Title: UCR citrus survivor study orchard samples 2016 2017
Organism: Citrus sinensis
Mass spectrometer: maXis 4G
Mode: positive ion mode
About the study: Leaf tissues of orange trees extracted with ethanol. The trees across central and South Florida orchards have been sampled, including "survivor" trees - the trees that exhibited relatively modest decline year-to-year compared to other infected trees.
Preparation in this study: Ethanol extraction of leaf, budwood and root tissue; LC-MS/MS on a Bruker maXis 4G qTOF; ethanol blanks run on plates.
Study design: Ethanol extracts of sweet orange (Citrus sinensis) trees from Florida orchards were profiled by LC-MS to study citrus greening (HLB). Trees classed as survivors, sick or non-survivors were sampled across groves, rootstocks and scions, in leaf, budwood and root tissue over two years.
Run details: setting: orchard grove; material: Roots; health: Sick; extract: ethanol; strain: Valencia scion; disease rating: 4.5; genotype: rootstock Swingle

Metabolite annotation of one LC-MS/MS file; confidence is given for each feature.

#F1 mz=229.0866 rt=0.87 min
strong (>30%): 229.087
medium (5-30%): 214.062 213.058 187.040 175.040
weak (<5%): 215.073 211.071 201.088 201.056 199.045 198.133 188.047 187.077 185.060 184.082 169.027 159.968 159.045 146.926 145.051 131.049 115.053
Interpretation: The ion is C14H13O3+.
Peaks: 115.053 C9H7+; 131.049 C9H7O+ (C5H6O2 lost); 159.045 C10H7O2+ (C4H6O lost); 175.040 C10H7O3+ (C4H6 lost); 185.060 C12H9O2+ (C2H4O lost); 187.040 C11H7O3+ (C3H6 lost); 187.077 C12H11O2+ (C2H2O lost); 201.056 C12H9O3+ (C2H4 lost); 229.087 C14H13O3+ precursor

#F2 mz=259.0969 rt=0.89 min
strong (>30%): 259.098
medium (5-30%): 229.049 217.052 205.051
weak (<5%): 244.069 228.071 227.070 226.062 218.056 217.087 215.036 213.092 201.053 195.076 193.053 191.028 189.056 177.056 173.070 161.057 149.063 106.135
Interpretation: The ion is C15H15O4+.
Peaks: 177.056 C10H9O3+ (C5H6O lost); 189.056 C11H9O3+ (C4H6O lost); 201.053 C12H9O3+ (C3H6O lost); 205.051 C11H9O4+ (C4H6 lost); 213.092 C14H13O2+ (CH2O2 lost); 217.087 C13H13O3+ (C2H2O lost); 227.070 C14H11O3+ (CH4O lost); 229.049 C13H9O4+ (C2H6 lost); 259.098 C15H15O4+ precursor

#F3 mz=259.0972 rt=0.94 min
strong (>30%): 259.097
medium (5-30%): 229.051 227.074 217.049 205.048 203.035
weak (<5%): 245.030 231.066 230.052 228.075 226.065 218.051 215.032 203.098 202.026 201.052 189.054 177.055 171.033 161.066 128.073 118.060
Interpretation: The ion is C15H15O4+.
Peaks: 177.055 C10H9O3+ (C5H6O lost); 189.054 C11H9O3+ (C4H6O lost); 203.035 C11H7O4+ (C4H8 lost); 205.048 C11H9O4+ (C4H6 lost); 215.032 C12H7O4+ (C3H8 lost); 217.049 C12H9O4+ (C3H6 lost); 229.051 C13H9O4+ (C2H6 lost); 231.066 C13H11O4+ (C2H4 lost); 259.097 C15H15O4+ precursor

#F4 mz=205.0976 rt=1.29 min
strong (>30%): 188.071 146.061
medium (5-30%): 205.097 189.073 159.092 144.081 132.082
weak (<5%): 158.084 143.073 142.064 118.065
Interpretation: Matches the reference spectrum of Tryptophan. Formula C11H12N2O2, ion [M+H]+, structure c12ccccc1[nH]cc2CC(N)C(=O)O. Could also be O=C(O)CNCc1c[nH]c2ccccc12. Belongs to Indoles and derivatives.
Peaks: 118.065 C8H8N+ (C3H5NO2 lost); 132.082 C9H10N+ (C2H3NO2 lost); 142.064 C10H8N+ (CH5NO2 lost); 144.081 C10H10N+ (CH3NO2 lost); 146.061 C9H8NO+ (C2H5NO lost); 159.092 C10H11N2+ (CH2O2 lost); 188.071 C11H10NO2+ (NH3 lost); 205.097 C11H13N2O2+ precursor

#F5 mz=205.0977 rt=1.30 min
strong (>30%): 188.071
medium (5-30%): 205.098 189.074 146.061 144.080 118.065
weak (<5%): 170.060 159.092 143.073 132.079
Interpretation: Tryptophan, C11H12N2O2, [M+H]+, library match (level 2). SMILES NC(Cc1c[nH]c2ccccc12)C(=O)O The isomer O=C(O)CNCc1c[nH]c2ccccc12 fits about as well. Belongs to Organoheterocyclic compounds / Indoles and derivatives.
Peaks: 118.065 C8H8N+ (C3H5NO2 lost); 132.079 C9H10N+ (C2H3NO2 lost); 144.080 C10H10N+ (CH3NO2 lost); 146.061 C9H8NO+ (C2H5NO lost); 159.092 C10H11N2+ (CH2O2 lost); 170.060 C11H8NO+ (H2O + NH3 lost); 188.071 C11H10NO2+ (NH3 lost); 205.098 C11H13N2O2+ precursor

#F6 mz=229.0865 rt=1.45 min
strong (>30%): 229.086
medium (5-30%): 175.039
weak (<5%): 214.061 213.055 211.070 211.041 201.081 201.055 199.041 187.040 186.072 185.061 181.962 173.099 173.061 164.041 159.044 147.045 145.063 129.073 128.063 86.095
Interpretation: The ion is C14H13O3+. Class: Coumarins and derivatives.
Candidates, with the chance of each: 2-prop-1-en-2-yl-2,3-dihydrofuro[2,3-g]chromen-6-one, C=C(C)C1Cc2cc3oc(=O)ccc3cc2O1 as [M+H]+ 0.04; Marmesin, CC(C)(O)C1Cc2cc3ccc(=O)oc3cc2O1 as [M+H-H2O]+ 0.04; angenomalin, C=C(C)C1Cc2c(ccc3ccc(=O)oc23)O1 as [M+H]+ 0.04; not listed 0.88
Peaks: 147.045 C9H7O2+ (C5H6O lost); 159.044 C10H7O2+ (C4H6O lost); 175.039 C10H7O3+ (C4H6 lost); 185.061 C12H9O2+ (C2H4O lost); 201.055 C12H9O3+ (C2H4 lost); 213.055 C13H9O3+ (CH4 lost); 229.086 C14H13O3+ precursor

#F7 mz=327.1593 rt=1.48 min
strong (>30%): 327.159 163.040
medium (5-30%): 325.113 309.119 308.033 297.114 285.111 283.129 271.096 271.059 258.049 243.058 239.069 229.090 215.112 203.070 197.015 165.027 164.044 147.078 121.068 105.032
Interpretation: The ion is C20H23O4+.
Candidates for C20H22O4 [M+H]+, with the chance of each: Dentatin, C=CC(C)(C)c1c2c(c(OC)c3ccc(=O)oc13)C=CC(C)(C)O2 0.16; 7-hydroxy-4-(3-pentoxyphenyl)-3,4-dihydrochromen-2-one, CCCCCOc1cccc(C2CC(=O)Oc3cc(O)ccc32)c1 0.04; not listed 0.80
Peaks: 105.032 C7H5O+; 163.040 C9H7O3+; 203.070 C12H11O3+; 239.069 C15H11O3+ (C5H12O lost); 271.096 C16H15O4+ (C4H8 lost); 285.111 C17H17O4+ (C3H6 lost); 297.114 C18H17O4+ (C2H6 lost); 327.159 C20H23O4+ precursor

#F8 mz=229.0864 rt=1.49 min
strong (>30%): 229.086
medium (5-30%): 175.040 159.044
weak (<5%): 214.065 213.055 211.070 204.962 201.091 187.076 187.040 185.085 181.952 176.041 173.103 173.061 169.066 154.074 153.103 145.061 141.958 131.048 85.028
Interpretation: Likely formula C14H12O3 ([M+H]+, ion C14H13O3+).
Candidates for C14H12O3 [M+H]+, with the chance of each: Seselin, CC1(C)C=Cc2c(ccc3ccc(=O)oc23)O1 0.18; Xanthyletin, CC1(C)C=Cc2cc3ccc(=O)oc3cc2O1 0.11; not listed 0.71
Peaks: 85.028 C4H5O2+; 131.048 C9H7O+ (C5H6O2 lost); 159.044 C10H7O2+ (C4H6O lost); 169.066 C12H9O+ (C2H4O2 lost); 175.040 C10H7O3+ (C4H6 lost); 187.040 C11H7O3+ (C3H6 lost); 187.076 C12H11O2+ (C2H2O lost); 201.091 C13H13O2+ (CO lost); 213.055 C13H9O3+ (CH4 lost); 229.086 C14H13O3+ precursor

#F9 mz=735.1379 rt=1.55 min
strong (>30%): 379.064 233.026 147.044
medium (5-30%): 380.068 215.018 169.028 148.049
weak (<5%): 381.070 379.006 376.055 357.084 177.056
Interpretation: The ion is C30H32NaO20+.
Peaks: 147.044 C9H7O2+; 215.018 C8H7O7+; 233.026 C6H10NaO8+; 357.084 C15H17O10+

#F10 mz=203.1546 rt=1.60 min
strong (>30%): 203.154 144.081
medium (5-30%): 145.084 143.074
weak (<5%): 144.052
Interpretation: The ion is C13H19N2+. Class: Indoles and derivatives.
Candidates for C13H19N2 [M]+, with the chance of each: N,N,N-trimethyltryptamine, C[N+](C)(C)CCc1c[nH]c2ccccc12 0.30; not listed 0.70
Peaks: 144.081 C10H10N+ (C3H9N lost); 203.154 C13H19N2+ precursor

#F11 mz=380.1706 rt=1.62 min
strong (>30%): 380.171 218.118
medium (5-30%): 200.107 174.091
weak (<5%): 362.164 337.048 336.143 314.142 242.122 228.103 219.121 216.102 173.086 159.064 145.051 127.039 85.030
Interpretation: Likely formula C19H25NO7 ([M+H]+, ion C19H26NO7+).
Peaks: 85.030 C4H5O2+; 127.039 C6H7O3+; 174.091 C11H12NO+; 200.107 C13H14NO+; 218.118 C13H16NO2+; 228.103 C14H14NO2+; 336.143 C17H22NO6+ (C2H4O lost); 380.171 C19H26NO7+ precursor

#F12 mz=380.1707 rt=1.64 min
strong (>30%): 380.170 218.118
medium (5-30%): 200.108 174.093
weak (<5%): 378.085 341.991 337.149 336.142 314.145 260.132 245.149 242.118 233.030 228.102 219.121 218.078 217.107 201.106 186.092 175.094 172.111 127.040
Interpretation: Likely formula C19H25NO7 ([M+H]+, ion C19H26NO7+).
Peaks: 186.092 C12H12NO+; 200.108 C13H14NO+; 218.118 C13H16NO2+; 228.102 C14H14NO2+; 336.142 C17H22NO6+ (C2H4O lost); 380.170 C19H26NO7+ precursor
